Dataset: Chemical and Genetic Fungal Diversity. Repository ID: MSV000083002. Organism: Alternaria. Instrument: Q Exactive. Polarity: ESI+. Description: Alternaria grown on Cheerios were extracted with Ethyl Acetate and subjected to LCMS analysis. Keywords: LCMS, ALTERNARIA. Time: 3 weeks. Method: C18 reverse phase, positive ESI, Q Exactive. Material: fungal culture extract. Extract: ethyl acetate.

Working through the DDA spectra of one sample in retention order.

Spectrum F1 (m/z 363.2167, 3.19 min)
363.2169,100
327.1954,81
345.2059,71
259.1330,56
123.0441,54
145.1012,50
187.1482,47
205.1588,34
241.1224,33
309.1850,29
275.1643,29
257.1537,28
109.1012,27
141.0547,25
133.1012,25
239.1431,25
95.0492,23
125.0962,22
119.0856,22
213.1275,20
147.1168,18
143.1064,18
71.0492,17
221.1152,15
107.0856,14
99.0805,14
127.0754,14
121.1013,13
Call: Ion formula C21H31O5+; adduct and structure open. Confidence 1.00.
Peak assignments: 363.2169 precursor | 345.2059 C21H29O4+ | 327.1954 C21H27O3+ | 309.1850 C21H25O2+ | 275.1643 C17H23O3+ | 259.1330 C16H19O3+ | 257.1537 C17H21O2+ | 213.1275 C15H17O+ | 205.1588 C14H21O+ | 187.1482 C14H19+ | 147.1168 C11H15+ | 145.1012 C11H13+ | 143.1064 C8H15O2+ | 141.0547 C7H9O3+ | 133.1012 C10H13+ | 127.0754 C7H11O2+ | 125.0962 C8H13O+ | 123.0441 C7H7O2+ | 121.1013 C9H13+ | 119.0856 C9H11+ | 109.1012 C8H13+ | 107.0856 C8H11+ | 99.0805 C6H11O+ | 95.0492 C6H7O+ | 71.0492 C4H7O+

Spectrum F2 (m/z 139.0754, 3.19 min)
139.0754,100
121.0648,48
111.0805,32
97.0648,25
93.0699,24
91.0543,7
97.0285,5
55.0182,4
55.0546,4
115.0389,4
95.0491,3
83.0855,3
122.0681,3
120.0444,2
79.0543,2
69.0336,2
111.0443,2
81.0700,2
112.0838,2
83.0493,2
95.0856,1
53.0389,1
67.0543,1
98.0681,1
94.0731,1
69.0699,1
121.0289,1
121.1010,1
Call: Ion formula C8H11O2+; adduct and structure open. Confidence 1.00.
Peak assignments: 139.0754 precursor | 121.0648 C8H9O+ | 111.0805 C7H11O+ | 97.0648 C6H9O+ | 97.0285 C5H5O2+ | 95.0491 C6H7O+ | 93.0699 C7H9+ | 91.0543 C7H7+ | 83.0855 C6H11+ | 79.0543 C6H7+ | 69.0336 C4H5O+ | 55.0546 C4H7+ | 55.0182 C3H3O+

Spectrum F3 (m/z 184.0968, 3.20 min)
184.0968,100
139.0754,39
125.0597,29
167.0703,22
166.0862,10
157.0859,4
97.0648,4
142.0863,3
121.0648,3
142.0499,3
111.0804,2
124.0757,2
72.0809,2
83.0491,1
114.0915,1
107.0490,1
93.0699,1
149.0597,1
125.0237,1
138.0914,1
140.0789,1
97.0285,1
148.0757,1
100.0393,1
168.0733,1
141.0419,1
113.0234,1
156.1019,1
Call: Ion formula C9H14NO3+; adduct and structure open. Confidence 1.00.
Peak assignments: 184.0968 precursor | 167.0703 C9H11O3+ | 166.0862 C9H12NO2+ | 157.0859 C8H13O3+ | 142.0863 C7H12NO2+ | 142.0499 C6H8NO3+ | 139.0754 C8H11O2+ | 125.0597 C7H9O2+ | 124.0757 C7H10NO+ | 121.0648 C8H9O+ | 111.0804 C7H11O+ | 97.0648 C6H9O+ | 72.0809 C4H10N+

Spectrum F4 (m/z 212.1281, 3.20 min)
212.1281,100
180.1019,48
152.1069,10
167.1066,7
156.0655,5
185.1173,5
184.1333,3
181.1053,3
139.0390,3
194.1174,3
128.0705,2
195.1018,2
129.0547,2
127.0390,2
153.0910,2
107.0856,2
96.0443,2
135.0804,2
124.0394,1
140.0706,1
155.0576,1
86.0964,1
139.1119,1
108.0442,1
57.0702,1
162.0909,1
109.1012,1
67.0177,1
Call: Ion formula C11H18NO3+; adduct and structure open. Confidence 1.00.
Peak assignments: 212.1281 precursor | 195.1018 C11H15O3+ | 194.1174 C11H16NO2+ | 185.1173 C10H17O3+ | 184.1333 C10H18NO2+ | 180.1019 C10H14NO2+ | 167.1066 C10H15O2+ | 156.0655 C7H10NO3+ | 152.1069 C9H14NO+ | 139.0390 C7H7O3+ | 129.0547 C6H9O3+ | 128.0705 C6H10NO2+ | 127.0390 C6H7O3+

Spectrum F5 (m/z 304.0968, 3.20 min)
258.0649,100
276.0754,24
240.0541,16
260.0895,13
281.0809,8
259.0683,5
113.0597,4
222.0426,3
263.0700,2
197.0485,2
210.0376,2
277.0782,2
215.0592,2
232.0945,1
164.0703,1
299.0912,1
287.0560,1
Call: Unassigned.

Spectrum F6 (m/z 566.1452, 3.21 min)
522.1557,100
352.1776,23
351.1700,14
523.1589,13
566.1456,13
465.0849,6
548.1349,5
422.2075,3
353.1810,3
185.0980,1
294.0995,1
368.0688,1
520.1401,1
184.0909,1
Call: Not annotated.

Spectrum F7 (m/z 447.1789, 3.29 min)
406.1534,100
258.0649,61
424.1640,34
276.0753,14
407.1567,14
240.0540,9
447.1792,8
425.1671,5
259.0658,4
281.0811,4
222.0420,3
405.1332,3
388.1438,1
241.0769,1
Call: Not annotated.

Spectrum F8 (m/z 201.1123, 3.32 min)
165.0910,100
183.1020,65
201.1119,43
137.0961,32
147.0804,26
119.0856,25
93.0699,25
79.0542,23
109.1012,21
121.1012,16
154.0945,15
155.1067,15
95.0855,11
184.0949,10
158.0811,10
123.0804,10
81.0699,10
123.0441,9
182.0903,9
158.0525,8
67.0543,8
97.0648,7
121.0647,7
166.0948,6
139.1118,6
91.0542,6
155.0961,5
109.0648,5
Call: Ion formula C10H17O4+; adduct and structure open. Confidence 1.00.
Peak assignments: 201.1119 precursor | 183.1020 C10H15O3+ | 165.0910 C10H13O2+ | 155.1067 C9H15O2+ | 147.0804 C10H11O+ | 139.1118 C9H15O+ | 137.0961 C9H13O+ | 123.0804 C8H11O+ | 123.0441 C7H7O2+ | 121.1012 C9H13+ | 121.0647 C8H9O+ | 119.0856 C9H11+ | 109.1012 C8H13+ | 109.0648 C7H9O+ | 97.0648 C6H9O+ | 95.0855 C7H11+ | 93.0699 C7H9+ | 91.0542 C7H7+ | 81.0699 C6H9+ | 79.0542 C6H7+ | 67.0543 C5H7+

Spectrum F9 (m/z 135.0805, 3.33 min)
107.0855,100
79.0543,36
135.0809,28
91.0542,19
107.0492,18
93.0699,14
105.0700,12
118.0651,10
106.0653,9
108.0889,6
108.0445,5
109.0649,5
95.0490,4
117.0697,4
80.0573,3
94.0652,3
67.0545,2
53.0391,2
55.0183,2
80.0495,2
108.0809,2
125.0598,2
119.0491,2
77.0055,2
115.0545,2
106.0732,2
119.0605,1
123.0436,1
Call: Ion formula C9H11O+; adduct and structure open. Confidence 1.00.
Peak assignments: 135.0809 precursor | 109.0649 C7H9O+ | 107.0855 C8H11+ | 107.0492 C7H7O+ | 105.0700 C8H9+ | 95.0490 C6H7O+ | 93.0699 C7H9+ | 91.0542 C7H7+ | 79.0543 C6H7+

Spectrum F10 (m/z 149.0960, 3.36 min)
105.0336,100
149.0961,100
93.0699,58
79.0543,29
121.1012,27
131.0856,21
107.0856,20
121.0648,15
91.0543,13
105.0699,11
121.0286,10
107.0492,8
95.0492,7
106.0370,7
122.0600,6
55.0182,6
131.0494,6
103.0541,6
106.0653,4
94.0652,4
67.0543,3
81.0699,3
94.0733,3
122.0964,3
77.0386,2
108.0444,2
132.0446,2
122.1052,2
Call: Ion formula C10H13O+; adduct and structure open. Confidence 1.00.
Peak assignments: 149.0961 precursor | 131.0856 C10H11+ | 121.1012 C9H13+ | 121.0648 C8H9O+ | 107.0856 C8H11+ | 107.0492 C7H7O+ | 105.0699 C8H9+ | 105.0336 C7H5O+ | 103.0541 C8H7+ | 95.0492 C6H7O+ | 93.0699 C7H9+ | 91.0543 C7H7+ | 79.0543 C6H7+ | 55.0182 C3H3O+

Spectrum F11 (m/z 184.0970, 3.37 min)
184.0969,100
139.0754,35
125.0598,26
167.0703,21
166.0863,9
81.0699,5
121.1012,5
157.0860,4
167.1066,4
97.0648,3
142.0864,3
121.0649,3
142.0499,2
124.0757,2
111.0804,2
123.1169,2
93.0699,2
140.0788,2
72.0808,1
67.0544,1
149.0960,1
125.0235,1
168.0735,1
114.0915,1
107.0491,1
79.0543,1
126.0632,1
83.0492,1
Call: Ion formula C9H14NO3+; adduct and structure open. Confidence 1.00.
Peak assignments: 184.0969 precursor | 167.0703 C9H11O3+ | 166.0863 C9H12NO2+ | 157.0860 C8H13O3+ | 142.0864 C7H12NO2+ | 142.0499 C6H8NO3+ | 139.0754 C8H11O2+ | 125.0598 C7H9O2+ | 124.0757 C7H10NO+ | 121.0649 C8H9O+ | 111.0804 C7H11O+ | 97.0648 C6H9O+ | 93.0699 C7H9+ | 81.0699 C6H9+ | 72.0808 C4H10N+

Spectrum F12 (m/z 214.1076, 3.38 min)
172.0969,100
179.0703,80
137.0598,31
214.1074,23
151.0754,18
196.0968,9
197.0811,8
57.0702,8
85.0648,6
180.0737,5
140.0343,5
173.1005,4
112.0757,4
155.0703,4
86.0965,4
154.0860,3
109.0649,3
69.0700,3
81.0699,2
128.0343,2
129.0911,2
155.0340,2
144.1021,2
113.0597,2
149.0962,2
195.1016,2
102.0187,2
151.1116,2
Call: Ion formula C10H16NO4+; adduct and structure open. Confidence 1.00.
Peak assignments: 214.1074 precursor | 197.0811 C10H13O4+ | 196.0968 C10H14NO3+ | 179.0703 C10H11O3+ | 172.0969 C8H14NO3+ | 151.0754 C9H11O2+ | 140.0343 C6H6NO3+ | 137.0598 C8H9O2+ | 85.0648 C5H9O+ | 57.0702 C4H9+
